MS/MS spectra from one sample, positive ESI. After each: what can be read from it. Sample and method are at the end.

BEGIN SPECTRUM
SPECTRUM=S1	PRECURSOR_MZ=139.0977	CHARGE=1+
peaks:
#1 81.0448; 100 C4H5N2+ loss of C2H6N2
#2 139.0977; 49 C6H11N4+ (precursor)
#3 122.0712; 38 C6H8N3+ loss of NH3
#4 54.0340; 18 C3H4N+ loss of C3H7N3
#5 52.0182; 2
#6 109.8992; 2
END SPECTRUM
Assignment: Composition C6H11N4+; not identified further. Elutes at 7.7 min. CE 57.

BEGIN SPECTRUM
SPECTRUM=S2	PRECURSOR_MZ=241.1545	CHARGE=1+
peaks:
#1 241.1545; 100 C12H21N2O3+ (precursor)
#2 58.0653; 22 C3H8N+ loss of C9H13NO3
#3 84.0806; 6 C5H10N+ loss of C7H11NO3
#4 70.0651; 3 C4H8N+ loss of C8H13NO3
#5 128.1064; 3 C7H14NO+ loss of C5H7NO2
#6 196.0976; 3 C10H14NO3+ loss of C2H7N
#7 221.0003; 2
#8 174.7871; 1
#9 161.8010; 1
#10 129.9178; 1
END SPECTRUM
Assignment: Composition C12H21N2O3+; not identified further. Elutes at 7.7 min. CE 57.
Structure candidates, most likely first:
- 0.30 N,N-dimethyl-prolyl-proline, C[N+]1(C)CCCC1C(=O)N1CCCC1C(=O)O as [M]+
- 0.03 CN(C)CCC=CC(=O)N1CCCC1C(=O)O as [M+H]+ (in silico)
- 0.67 other

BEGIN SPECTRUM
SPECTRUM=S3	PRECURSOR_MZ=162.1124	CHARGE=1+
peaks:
#1 162.1125; 100 C7H16NO3+ (precursor)
#2 103.0390; 32 C4H7O3+ loss of C3H9N
#3 60.0810; 29 C3H10N+ loss of C4H6O3
#4 85.0284; 15 C4H5O2+ loss of C3H11NO
#5 102.0914; 11 C5H12NO+ loss of C2H4O2
#6 84.0445; 7 C4H6NO+ loss of C3H10O2
#7 58.0654; 5 C3H8N+ loss of C4H8O3
#8 116.0706; 3 C5H10NO2+ loss of C2H6O
#9 57.0338; 3 C3H5O+ loss of C4H11NO2
#10 59.0732; 2
END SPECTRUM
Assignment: Composition C7H16NO3+; not identified further. Elutes at 7.7 min. CE 57.

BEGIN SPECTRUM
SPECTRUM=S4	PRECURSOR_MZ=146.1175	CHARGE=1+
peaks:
#1 87.0441; 100 C4H7O2+ loss of C3H9N
#2 146.1175; 79 C7H16NO2+ (precursor)
#3 72.0809; 61 C4H10N+ loss of C3H6O2
#4 60.0810; 49 C3H10N+ loss of C4H6O2
#5 112.1125; 14
#6 84.0806; 10 C5H10N+ loss of C2H6O2
#7 58.0653; 9 C3H8N+ loss of C4H8O2
END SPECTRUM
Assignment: Composition C7H16NO2+; not identified further. Elutes at 7.7 min. CE 57.

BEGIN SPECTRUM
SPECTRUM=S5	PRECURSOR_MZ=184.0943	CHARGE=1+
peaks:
#1 125.0210; 100 C4H6NaO3+ loss of C3H9N
#2 184.0942; 33 C7H15NNaO3+ (precursor)
#3 116.0707; 12 C5H10NO2+ loss of C2H5NaO
#4 98.0239; 4
#5 98.0311; 4
END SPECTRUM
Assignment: Composition C7H15NNaO3+; not identified further. Elutes at 7.7 min. CE 57.

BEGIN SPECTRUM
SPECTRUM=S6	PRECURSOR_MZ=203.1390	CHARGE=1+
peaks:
#1 112.1119; 100 C7H14N+ loss of C2H5NO3
#2 129.1387; 85 C7H17N2+ loss of C2H2O3
#3 84.0811; 70 C5H10N+ loss of C4H9NO3
#4 86.0961; 68 C5H12N+ loss of C4H7NO3
#5 100.0755; 60 C5H10NO+ loss of C4H9NO2
#6 203.1389; 34 C9H19N2O3+ (precursor)
#7 139.9842; 13
#8 139.1794; 13
#9 93.1251; 12
END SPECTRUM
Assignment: Composition C9H19N2O3+; not identified further. Elutes at 7.8 min. CE 57.

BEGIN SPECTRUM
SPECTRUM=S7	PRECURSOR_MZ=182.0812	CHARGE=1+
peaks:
#1 136.0759; 100 C8H10NO+ loss of CH2O2
#2 91.0543; 94 C7H7+ loss of C2H5NO3
#3 123.0442; 37 C7H7O2+ loss of C2H5NO
#4 119.0495; 34 C8H7O+ loss of CH5NO2
#5 95.0493; 34 C6H7O+ loss of C3H5NO2
#6 165.0549; 33 C9H9O3+ loss of NH3
#7 157.1939; 13
#8 179.0902; 12
#9 146.9825; 11
#10 65.0390; 10 C5H5+ loss of C4H7NO3
END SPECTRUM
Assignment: Neutral formula C9H11NO3 ([M+H]+); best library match Tyrosine, SMILES NC(Cc1ccc(O)cc1)C(=O)O. The isomer 3-Hydroxyphenylalanine (NC(Cc1cccc(O)c1)C(=O)O) fits about as well. Elutes at 7.8 min. CE 57.

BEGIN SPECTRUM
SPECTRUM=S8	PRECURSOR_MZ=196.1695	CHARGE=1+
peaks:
#1 196.1695; 100 C12H22NO+ (precursor)
#2 55.0545; 6 C4H7+ loss of C8H15NO
#3 67.0543; 5 C5H7+ loss of C7H15NO
#4 81.0699; 5 C6H9+ loss of C6H13NO
#5 95.0855; 4 C7H11+ loss of C5H11NO
#6 84.0444; 3 C4H6NO+ loss of C8H16
#7 79.0544; 2 C6H7+ loss of C6H15NO
#8 69.0699; 2 C5H9+ loss of C7H13NO
#9 93.0695; 1 C7H9+ loss of C5H13NO
#10 70.0650; 1 C4H8N+ loss of C8H14O
END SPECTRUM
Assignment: C12H22NO+; most likely C12H21NO as [M+H]+. No structure assigned. Elutes at 7.8 min. CE 57.
Structure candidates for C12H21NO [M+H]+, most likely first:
- 0.16 5-[(E)-oct-1-enyl]pyrrolidin-2-one, CCCCCCC=CC1CCC(=O)N1
- 0.84 other

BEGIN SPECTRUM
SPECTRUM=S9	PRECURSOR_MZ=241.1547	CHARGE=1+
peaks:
#1 241.1544; 100 C12H21N2O3+ (precursor)
#2 58.0653; 21 C3H8N+ loss of C9H13NO3
#3 84.0808; 7 C5H10N+ loss of C7H11NO3
#4 70.0651; 4 C4H8N+ loss of C8H13NO3
#5 196.0970; 4 C10H14NO3+ loss of C2H7N
#6 128.1069; 2 C7H14NO+ loss of C5H7NO2
#7 160.9003; 1
#8 58.0000; 1
#9 64.9355; 1
END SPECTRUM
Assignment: Composition C12H21N2O3+; not identified further. Elutes at 7.8 min. CE 57.
Structure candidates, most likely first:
- 0.30 N,N-dimethyl-prolyl-proline, C[N+]1(C)CCCC1C(=O)N1CCCC1C(=O)O as [M]+
- 0.03 CN(C)CCC=CC(=O)N1CCCC1C(=O)O as [M+H]+ (in silico)
- 0.67 other

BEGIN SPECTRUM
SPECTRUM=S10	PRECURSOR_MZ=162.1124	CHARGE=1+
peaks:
#1 162.1124; 100 C7H16NO3+ (precursor)
#2 103.0390; 27 C4H7O3+ loss of C3H9N
#3 60.0809; 24 C3H10N+ loss of C4H6O3
#4 85.0284; 12 C4H5O2+ loss of C3H11NO
#5 102.0913; 10 C5H12NO+ loss of C2H4O2
#6 58.0653; 5 C3H8N+ loss of C4H8O3
#7 57.0337; 3 C3H5O+ loss of C4H11NO2
#8 59.0732; 2
#9 61.0284; 1
END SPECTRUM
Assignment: Composition C7H16NO3+; not identified further. Elutes at 7.8 min. CE 57.

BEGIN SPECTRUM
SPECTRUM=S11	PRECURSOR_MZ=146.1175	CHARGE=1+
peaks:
#1 87.0440; 100 C4H7O2+ loss of C3H9N
#2 146.1174; 74 C7H16NO2+ (precursor)
#3 72.0808; 73 C4H10N+ loss of C3H6O2
#4 60.0810; 51 C3H10N+ loss of C4H6O2
#5 112.1123; 17
#6 58.0654; 12 C3H8N+ loss of C4H8O2
#7 63.9899; 7
#8 84.0807; 7 C5H10N+ loss of C2H6O2
#9 110.0531; 7
END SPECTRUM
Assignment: Composition C7H16NO2+; not identified further. Elutes at 7.8 min. CE 57.

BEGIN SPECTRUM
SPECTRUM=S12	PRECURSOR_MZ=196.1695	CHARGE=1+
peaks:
#1 196.1695; 100 C12H22NO+ (precursor)
#2 55.0545; 5 C4H7+ loss of C8H15NO
#3 67.0543; 5 C5H7+ loss of C7H15NO
#4 81.0698; 5 C6H9+ loss of C6H13NO
#5 95.0856; 4 C7H11+ loss of C5H11NO
#6 84.0445; 3 C4H6NO+ loss of C8H16
#7 69.0700; 2 C5H9+ loss of C7H13NO
#8 79.0543; 2 C6H7+ loss of C6H15NO
#9 83.0855; 1 C6H11+ loss of C6H11NO
#10 70.0652; 1 C4H8N+ loss of C8H14O
END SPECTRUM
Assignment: C12H22NO+; most likely C12H21NO as [M+H]+. No structure assigned. Elutes at 7.8 min. CE 57.
Structure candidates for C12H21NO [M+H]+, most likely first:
- 0.17 5-[(E)-oct-1-enyl]pyrrolidin-2-one, CCCCCCC=CC1CCC(=O)N1
- 0.83 other

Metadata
Organism or sample type: Homo sapiens
MS platform: Thermo Q Exactive HF hybrid Orbitrap
Sample metadata: material: A549 cells; treatment: mock infection (DMEM only); time: 4 days; strain: A549; genotype: Human
Project: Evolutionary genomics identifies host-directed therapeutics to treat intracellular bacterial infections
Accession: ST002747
